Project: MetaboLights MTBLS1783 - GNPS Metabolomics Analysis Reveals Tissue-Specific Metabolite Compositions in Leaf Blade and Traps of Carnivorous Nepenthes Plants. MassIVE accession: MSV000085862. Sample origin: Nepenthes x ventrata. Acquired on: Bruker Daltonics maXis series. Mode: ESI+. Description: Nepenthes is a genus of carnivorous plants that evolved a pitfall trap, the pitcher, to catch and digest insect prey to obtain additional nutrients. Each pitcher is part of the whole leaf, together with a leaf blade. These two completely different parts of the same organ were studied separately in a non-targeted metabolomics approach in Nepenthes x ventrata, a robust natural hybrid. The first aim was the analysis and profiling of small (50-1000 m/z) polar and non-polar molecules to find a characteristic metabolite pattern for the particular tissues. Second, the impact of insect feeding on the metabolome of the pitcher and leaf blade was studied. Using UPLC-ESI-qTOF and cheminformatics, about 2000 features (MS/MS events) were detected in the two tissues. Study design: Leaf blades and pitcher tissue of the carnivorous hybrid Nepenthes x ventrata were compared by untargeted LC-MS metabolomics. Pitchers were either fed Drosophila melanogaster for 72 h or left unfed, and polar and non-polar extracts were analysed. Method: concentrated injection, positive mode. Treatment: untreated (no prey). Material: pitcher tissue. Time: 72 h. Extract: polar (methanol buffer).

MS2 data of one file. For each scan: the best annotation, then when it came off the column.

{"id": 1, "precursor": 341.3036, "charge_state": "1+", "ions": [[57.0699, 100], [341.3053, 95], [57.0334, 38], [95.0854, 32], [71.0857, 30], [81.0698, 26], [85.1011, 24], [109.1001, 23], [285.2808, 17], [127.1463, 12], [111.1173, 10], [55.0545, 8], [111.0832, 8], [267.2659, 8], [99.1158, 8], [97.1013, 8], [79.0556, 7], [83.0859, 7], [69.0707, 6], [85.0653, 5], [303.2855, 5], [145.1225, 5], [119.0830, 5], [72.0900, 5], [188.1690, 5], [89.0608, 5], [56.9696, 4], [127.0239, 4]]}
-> Ion formula C21H41O3+; adduct and structure open. Likely class: Glycerolipids. Retention 26.3 min.
Peak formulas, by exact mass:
341.3053: C21H41O3+ precursor
145.1225: C8H17O2+
111.1173: C8H15+
109.1001: C8H13+
99.1158: C7H15+
97.1013: C7H13+
95.0854: C7H11+
85.1011: C6H13+
85.0653: C5H9O+
83.0859: C6H11+
81.0698: C6H9+
71.0857: C5H11+
57.0699: C4H9+
57.0334: C3H5O+
55.0545: C4H7+

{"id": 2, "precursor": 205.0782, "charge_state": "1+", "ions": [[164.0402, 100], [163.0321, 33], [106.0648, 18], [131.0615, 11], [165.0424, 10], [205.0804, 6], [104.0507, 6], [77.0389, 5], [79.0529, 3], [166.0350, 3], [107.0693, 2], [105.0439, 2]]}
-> C11H13N2S+; most likely C11H12N2S as [M+H]+. No structure assigned. Retention 6.6 min.
Peak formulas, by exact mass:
205.0804: C11H13N2S+ precursor
164.0402: C8H8N2S+•
163.0321: C8H7N2S+ (loss of C3H6)
106.0648: C7H8N+ (loss of C4H5NS)
77.0389: C6H5+
Ranked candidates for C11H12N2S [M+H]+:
6-methyl-2-prop-2-enylsulfanyl-1H-benzimidazole, C=CCSc1nc2ccc(C)cc2[nH]1 (0.38)
4-methyl-2-prop-2-enylsulfanyl-1H-benzimidazole, C=CCSc1nc2c(C)cccc2[nH]1 (0.04)
other (0.58)

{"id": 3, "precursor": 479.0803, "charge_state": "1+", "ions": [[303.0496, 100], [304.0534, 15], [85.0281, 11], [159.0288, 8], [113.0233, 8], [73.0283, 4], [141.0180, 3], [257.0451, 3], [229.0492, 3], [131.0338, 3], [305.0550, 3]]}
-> Quercetin-3-O-glucuronide, C21H18O13, [M+H]+, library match (level 2). SMILES O=C(O)C1OC(Oc2c(-c3ccc(O)c(O)c3)oc3cc(O)cc(O)c3c2=O)C(O)C(O)C1O Isomers are not excluded. Retention 7.2 min.
Peak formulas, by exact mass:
303.0496: C15H11O7+
257.0451: C14H9O5+
229.0492: C13H9O4+
159.0288: C6H7O5+
141.0180: C6H5O4+
131.0338: C5H7O4+
113.0233: C5H5O3+
85.0281: C4H5O2+
73.0283: C3H5O2+

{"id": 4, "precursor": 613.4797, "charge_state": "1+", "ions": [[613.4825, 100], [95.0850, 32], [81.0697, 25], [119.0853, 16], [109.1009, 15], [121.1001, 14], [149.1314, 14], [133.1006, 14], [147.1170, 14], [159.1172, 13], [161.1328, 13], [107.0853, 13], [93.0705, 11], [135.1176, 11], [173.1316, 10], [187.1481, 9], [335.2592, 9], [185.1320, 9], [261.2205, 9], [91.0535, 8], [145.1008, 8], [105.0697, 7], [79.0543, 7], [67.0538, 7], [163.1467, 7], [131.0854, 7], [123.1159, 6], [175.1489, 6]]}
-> C39H65O5+; most likely C39H64O5 as [M+H]+. No structure assigned. Likely class: Glycerolipids. Retention 23.7 min.
Peak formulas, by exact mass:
613.4825: C39H65O5+ precursor
335.2592: C21H35O3+
261.2205: C18H29O+
187.1481: C14H19+
185.1320: C14H17+
173.1316: C13H17+
161.1328: C12H17+
159.1172: C12H15+
149.1314: C11H17+
147.1170: C11H15+
145.1008: C11H13+
133.1006: C10H13+
131.0854: C10H11+
123.1159: C9H15+
121.1001: C9H13+
119.0853: C9H11+
109.1009: C8H13+
107.0853: C8H11+
105.0697: C8H9+
95.0850: C7H11+
93.0705: C7H9+
91.0535: C7H7+
81.0697: C6H9+
79.0543: C6H7+
67.0538: C5H7+

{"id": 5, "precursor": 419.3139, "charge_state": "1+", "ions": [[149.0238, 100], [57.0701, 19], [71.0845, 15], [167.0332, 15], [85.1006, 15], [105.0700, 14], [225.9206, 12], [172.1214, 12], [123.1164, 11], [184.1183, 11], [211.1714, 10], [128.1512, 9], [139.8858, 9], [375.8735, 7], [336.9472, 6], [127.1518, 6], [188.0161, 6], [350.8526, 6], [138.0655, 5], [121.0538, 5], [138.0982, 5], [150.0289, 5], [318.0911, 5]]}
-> Ion formula C26H43O4+; adduct and structure open. Likely class: Benzene and substituted derivatives. Retention 21.7 min.
Peak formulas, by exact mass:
167.0332: C8H7O4+
149.0238: C8H5O3+
123.1164: C9H15+
105.0700: C8H9+
85.1006: C6H13+
71.0845: C5H11+
57.0701: C4H9+
Ranked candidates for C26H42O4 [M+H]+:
bis(4,6-dimethylheptyl) benzene-1,2-dicarboxylate, CC(C)CC(C)CCCOC(=O)c1ccccc1C(=O)OCCCC(C)CC(C)C (0.11)
Maxacalcitol, C=C1C(=CC=C2CCCC3(C)C2CCC3C(C)OCCC(C)(C)O)CC(O)CC1O (0.10)
CCCC(C)(C)CCCOC(=O)c1ccccc1C(=O)OCCCC(C)CC(C)C (0.07)
Diisononyl phthalate, CC(C)CCCCCCOC(=O)c1ccccc1C(=O)OCCCCCCC(C)C (0.06)
bis(5-ethylheptyl) benzene-1,2-dicarboxylate, CCC(CC)CCCCOC(=O)c1ccccc1C(=O)OCCCCC(CC)CC (0.04)
other (0.62)

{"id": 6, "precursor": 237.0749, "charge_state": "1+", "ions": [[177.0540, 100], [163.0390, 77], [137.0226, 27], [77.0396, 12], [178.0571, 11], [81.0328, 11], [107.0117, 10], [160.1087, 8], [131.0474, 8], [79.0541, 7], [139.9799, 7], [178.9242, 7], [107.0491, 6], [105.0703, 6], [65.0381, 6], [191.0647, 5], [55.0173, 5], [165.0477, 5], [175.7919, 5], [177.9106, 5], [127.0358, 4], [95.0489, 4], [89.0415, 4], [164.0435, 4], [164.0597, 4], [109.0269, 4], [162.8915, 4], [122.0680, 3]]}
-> C12H13O5+; most likely C12H12O5 as [M+H]+. No structure assigned. Retention 8.8 min.
Peak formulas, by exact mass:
177.0540: C10H9O3+ (loss of C2H4O2)
163.0390: C9H7O3+ (loss of C3H6O2)
137.0226: C7H5O3+
107.0491: C7H7O+
105.0703: C8H9+
95.0489: C6H7O+
81.0328: C5H5O+
79.0541: C6H7+
65.0381: C5H5+
55.0173: C3H3O+

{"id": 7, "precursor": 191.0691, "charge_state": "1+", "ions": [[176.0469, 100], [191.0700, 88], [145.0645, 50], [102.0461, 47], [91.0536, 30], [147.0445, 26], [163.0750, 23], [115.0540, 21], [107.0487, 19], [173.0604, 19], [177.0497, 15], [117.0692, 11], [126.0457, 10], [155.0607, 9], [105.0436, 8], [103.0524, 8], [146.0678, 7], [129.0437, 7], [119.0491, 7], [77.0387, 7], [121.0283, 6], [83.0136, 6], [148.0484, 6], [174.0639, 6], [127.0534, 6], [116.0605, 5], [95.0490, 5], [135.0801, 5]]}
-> Ion formula C11H11O3+; adduct and structure open. Retention 6.3 min.
Peak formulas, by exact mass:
191.0700: C11H11O3+ precursor
176.0469: C10H8O3+•
163.0750: C10H11O2+ (loss of CO)
147.0445: C9H7O2+ (loss of C2H4O)
145.0645: C10H9O+ (loss of CH2O2)
135.0801: C9H11O+ (loss of C2O2)
127.0534: C10H7+ (loss of CH2O2 + H2O)
121.0283: C7H5O2+ (loss of C4H6O)
119.0491: C8H7O+ (loss of C3H4O2)
117.0692: C9H9+ (loss of C2H2O3)
115.0540: C9H7+ (loss of C2H4O3)
107.0487: C7H7O+ (loss of C4H4O2)
102.0461: C8H6+•
95.0490: C6H7O+ (loss of C5H4O2)
91.0536: C7H7+
83.0136: C4H3O2+
77.0387: C6H5+

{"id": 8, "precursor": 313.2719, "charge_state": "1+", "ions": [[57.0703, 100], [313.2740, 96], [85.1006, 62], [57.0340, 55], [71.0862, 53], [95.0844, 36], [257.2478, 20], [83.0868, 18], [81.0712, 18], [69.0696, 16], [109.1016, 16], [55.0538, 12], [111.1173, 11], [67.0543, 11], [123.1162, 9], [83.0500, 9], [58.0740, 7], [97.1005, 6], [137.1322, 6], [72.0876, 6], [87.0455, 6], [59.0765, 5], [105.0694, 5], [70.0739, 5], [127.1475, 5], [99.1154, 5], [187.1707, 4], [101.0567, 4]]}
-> Ion formula C19H37O3+; adduct and structure open. Retention 24.1 min.
Peak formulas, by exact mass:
313.2740: C19H37O3+ precursor
257.2478: C16H33O2+ (loss of C3H4O)
137.1322: C10H17+
127.1475: C9H19+
123.1162: C9H15+
111.1173: C8H15+
109.1016: C8H13+
105.0694: C8H9+
97.1005: C7H13+
95.0844: C7H11+
85.1006: C6H13+
71.0862: C5H11+
69.0696: C5H9+
67.0543: C5H7+
57.0703: C4H9+
57.0340: C3H5O+
55.0538: C4H7+

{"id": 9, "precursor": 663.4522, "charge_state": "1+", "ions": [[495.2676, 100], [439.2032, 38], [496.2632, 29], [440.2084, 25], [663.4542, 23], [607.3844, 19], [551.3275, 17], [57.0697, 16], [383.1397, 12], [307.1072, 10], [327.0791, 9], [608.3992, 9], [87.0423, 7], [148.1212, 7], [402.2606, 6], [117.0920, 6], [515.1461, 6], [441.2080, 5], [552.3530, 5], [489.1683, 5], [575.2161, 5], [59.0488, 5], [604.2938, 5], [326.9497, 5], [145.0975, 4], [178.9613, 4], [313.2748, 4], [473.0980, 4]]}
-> [M+H]+ of C42H63O4P. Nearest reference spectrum Tris(2,4-di-tert-butylphenyl)phosphate, c1(C(C)(C)C)ccc(OP(=O)(Oc2ccc(C(C)(C)C)cc2C(C)(C)C)Oc2ccc(C(C)(C)C)cc2C(C)(C)C)c(C(C)(C)C)c1; the fit is partial, so an isomer is as likely. Retention 27.2 min.
Peak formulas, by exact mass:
663.4542: C42H64O4P+ precursor
551.3275: C34H48O4P+
495.2676: C30H40O4P+
440.2084: C26H33O4P+•
439.2032: C26H32O4P+
383.1397: C22H24O4P+

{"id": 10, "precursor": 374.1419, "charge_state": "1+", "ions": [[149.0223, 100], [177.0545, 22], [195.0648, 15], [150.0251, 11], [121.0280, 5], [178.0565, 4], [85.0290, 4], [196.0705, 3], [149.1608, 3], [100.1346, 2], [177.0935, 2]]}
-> C16H24NO9+; most likely C16H20O9 as [M+NH4]+. No structure assigned. Retention 7.2 min.
Peak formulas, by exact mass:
195.0648: C10H11O4+
177.0545: C10H9O3+
149.0223: C8H5O3+
121.0280: C7H5O2+
85.0290: C4H5O2+
Ranked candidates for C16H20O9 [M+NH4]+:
CCOC(=O)c1ccccc1C(=O)OC1OC(CO)C(O)C(O)C1O (in silico) (0.17)
other (0.83)

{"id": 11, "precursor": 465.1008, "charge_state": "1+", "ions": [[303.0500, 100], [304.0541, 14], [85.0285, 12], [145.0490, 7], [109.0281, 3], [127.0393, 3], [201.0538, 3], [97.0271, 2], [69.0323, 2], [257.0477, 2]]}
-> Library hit: Hyperoside; C21H20O12; [M+H]+; O=c1c(OC2OC(CO)C(O)C(O)C2O)c(-c2ccc(O)c(O)c2)oc2cc(O)cc(O)c12. The isomer Isoquercitroside (O=c1c(OC2OC(C(O)CO)C(O)C2O)c(-c2ccc(O)c(O)c2)oc2cc(O)cc(O)c12) fits about as well. Retention 7.1 min.
Peak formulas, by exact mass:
303.0500: C15H11O7+
127.0393: C6H7O3+
85.0285: C4H5O2+

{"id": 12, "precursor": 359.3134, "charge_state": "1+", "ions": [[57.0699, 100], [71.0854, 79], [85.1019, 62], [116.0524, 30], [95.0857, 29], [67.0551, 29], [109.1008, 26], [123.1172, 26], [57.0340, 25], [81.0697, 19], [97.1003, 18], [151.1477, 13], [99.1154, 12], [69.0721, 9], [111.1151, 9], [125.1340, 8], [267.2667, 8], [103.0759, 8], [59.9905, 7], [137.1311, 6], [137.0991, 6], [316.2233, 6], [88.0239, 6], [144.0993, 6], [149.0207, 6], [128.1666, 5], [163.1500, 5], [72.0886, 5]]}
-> C21H42O4, [M+H]+: MG 18:0 or an isomer (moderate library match). Retention 25.9 min.
Peak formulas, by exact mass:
123.1172: C9H15+
109.1008: C8H13+
97.1003: C7H13+
95.0857: C7H11+
85.1019: C6H13+
81.0697: C6H9+
71.0854: C5H11+
67.0551: C5H7+
57.0699: C4H9+
57.0340: C3H5O+

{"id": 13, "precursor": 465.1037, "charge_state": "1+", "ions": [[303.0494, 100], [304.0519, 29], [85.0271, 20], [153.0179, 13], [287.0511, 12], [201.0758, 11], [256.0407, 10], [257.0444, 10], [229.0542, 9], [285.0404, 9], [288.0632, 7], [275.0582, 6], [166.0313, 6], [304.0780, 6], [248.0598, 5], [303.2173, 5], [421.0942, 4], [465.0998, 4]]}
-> Ion formula C21H21O12+; adduct and structure open. Retention 8.0 min.
Peak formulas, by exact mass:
465.0998: C21H21O12+ precursor
303.0494: C15H11O7+
285.0404: C15H9O6+
257.0444: C14H9O5+
229.0542: C6H13O9+
201.0758: C9H13O5+
153.0179: C7H5O4+

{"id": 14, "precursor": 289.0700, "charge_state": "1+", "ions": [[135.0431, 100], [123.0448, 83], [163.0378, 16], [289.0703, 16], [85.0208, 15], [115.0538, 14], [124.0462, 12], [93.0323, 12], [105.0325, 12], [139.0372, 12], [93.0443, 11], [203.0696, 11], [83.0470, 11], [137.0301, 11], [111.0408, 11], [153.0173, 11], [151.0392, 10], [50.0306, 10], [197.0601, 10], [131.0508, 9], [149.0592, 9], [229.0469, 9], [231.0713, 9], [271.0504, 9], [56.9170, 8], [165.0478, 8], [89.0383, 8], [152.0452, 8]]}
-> Ion formula C15H13O6+; adduct and structure open. Retention 6.0 min.
Peak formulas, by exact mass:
289.0703: C15H13O6+ precursor
203.0696: C12H11O3+ (loss of C3H2O3)
197.0601: C13H9O2+ (loss of C2H4O4)
163.0378: C9H7O3+
153.0173: C7H5O4+
151.0392: C8H7O3+
149.0592: C9H9O2+
135.0431: C8H7O2+
123.0448: C7H7O2+
115.0538: C9H7+
105.0325: C7H5O+
89.0383: C7H5+
Ranked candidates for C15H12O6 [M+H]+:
O=C1c2cc(O)cc(O)c2OCC1c1ccc(O)c(O)c1 (0.07)
CC1(c2ccc(O)c(O)c2)Oc2cc(O)cc(O)c2C1=O (0.05)
Dalbergioidin, O=C1c2c(O)cc(O)cc2OCC1c1ccc(O)cc1O (0.04)
other (0.84)

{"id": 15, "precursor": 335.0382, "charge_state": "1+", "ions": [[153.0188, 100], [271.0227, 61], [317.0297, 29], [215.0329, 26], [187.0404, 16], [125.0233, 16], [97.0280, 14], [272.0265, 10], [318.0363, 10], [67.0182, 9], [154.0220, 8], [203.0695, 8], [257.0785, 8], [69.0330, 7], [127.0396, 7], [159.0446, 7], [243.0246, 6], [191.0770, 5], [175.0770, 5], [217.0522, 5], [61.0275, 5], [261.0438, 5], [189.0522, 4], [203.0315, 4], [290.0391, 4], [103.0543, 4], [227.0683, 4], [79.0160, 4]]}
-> C15H11O9+; most likely C15H10O9 as [M+H]+. No structure assigned. Retention 6.4 min.
Peak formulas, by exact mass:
317.0297: C15H9O8+ (loss of H2O)
215.0329: C12H7O4+
203.0695: C12H11O3+
159.0446: C10H7O2+
153.0188: C7H5O4+
125.0233: C6H5O3+
103.0543: C8H7+
97.0280: C5H5O2+
69.0330: C4H5O+
67.0182: C4H3O+

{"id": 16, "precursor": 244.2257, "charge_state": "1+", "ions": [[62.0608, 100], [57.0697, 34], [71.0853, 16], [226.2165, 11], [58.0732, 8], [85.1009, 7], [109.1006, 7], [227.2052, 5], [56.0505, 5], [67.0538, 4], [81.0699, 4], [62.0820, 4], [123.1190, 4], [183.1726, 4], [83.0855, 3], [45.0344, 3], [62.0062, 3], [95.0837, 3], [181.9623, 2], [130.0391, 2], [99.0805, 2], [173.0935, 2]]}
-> Fragments are those of a N-acylethanolamine. Mass fits NAE 12:0, C14H29NO2, as [M+H]+. Retention 16.7 min.
Peak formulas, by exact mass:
226.2165: C14H28NO+ (loss of H2O)
109.1006: C8H13+
85.1009: C6H13+
81.0699: C6H9+
71.0853: C5H11+
67.0538: C5H7+
62.0608: C2H8NO+
57.0697: C4H9+

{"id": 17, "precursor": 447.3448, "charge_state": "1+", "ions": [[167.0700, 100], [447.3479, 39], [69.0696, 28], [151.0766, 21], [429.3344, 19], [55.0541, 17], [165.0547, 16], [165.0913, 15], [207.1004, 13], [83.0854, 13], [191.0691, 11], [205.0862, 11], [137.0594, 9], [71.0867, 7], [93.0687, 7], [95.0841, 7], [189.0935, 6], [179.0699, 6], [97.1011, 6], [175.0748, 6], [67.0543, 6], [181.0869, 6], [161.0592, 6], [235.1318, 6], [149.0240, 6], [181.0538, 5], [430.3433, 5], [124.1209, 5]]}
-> Ion formula C28H47O4+; adduct and structure open. Retention 25.5 min.
Peak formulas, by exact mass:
447.3479: C28H47O4+ precursor
429.3344: C28H45O3+ (loss of H2O)
235.1318: C14H19O3+
207.1004: C12H15O3+
205.0862: C12H13O3+
191.0691: C11H11O3+
179.0699: C10H11O3+
175.0748: C11H11O2+
167.0700: C9H11O3+
165.0913: C10H13O2+
165.0547: C9H9O3+
161.0592: C10H9O2+
149.0240: C8H5O3+
137.0594: C8H9O2+
97.1011: C7H13+
83.0854: C6H11+
69.0696: C5H9+
67.0543: C5H7+
55.0541: C4H7+

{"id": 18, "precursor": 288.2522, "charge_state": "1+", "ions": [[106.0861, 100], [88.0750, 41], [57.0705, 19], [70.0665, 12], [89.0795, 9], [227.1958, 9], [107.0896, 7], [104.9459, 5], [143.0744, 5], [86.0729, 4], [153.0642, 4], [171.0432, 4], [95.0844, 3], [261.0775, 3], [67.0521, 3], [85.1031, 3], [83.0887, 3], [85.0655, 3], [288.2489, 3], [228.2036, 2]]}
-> [M+H]+ of Lauryl diethanolamide (C16H33NO3); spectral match. CCCCCCCCCCCC(=O)N(CCO)CCO Branching and double-bond position are not determined by this spectrum. Retention 16.3 min.
Peak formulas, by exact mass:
106.0861: C4H12NO2+
95.0844: C7H11+
88.0750: C4H10NO+
57.0705: C4H9+

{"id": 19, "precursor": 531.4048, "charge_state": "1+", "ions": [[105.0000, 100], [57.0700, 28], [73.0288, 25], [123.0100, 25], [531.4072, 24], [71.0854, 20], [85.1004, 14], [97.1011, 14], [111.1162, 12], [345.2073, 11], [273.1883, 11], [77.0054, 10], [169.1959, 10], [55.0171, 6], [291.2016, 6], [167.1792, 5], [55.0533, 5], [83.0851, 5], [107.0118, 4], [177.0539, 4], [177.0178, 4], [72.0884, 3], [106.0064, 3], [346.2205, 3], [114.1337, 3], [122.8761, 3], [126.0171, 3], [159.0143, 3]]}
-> C30H58O5S, [M+H]+: C(CCCC)C(O)CCCCCCOC(=O)CCSCCC(=O)OCCCCCCCCCCCC or an isomer (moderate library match). Branching and double-bond position are not determined by this spectrum. Retention 25.5 min.
Peak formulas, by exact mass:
531.4072: C30H59O5S+ precursor
345.2073: C18H33O4S+
273.1883: C15H29O2S+
167.1792: C12H23+
123.0100: C3H7O3S+
111.1162: C8H15+
105.0000: C3H5O2S+
97.1011: C7H13+
85.1004: C6H13+
83.0851: C6H11+
77.0054: C2H5OS+
73.0288: C3H5O2+
71.0854: C5H11+
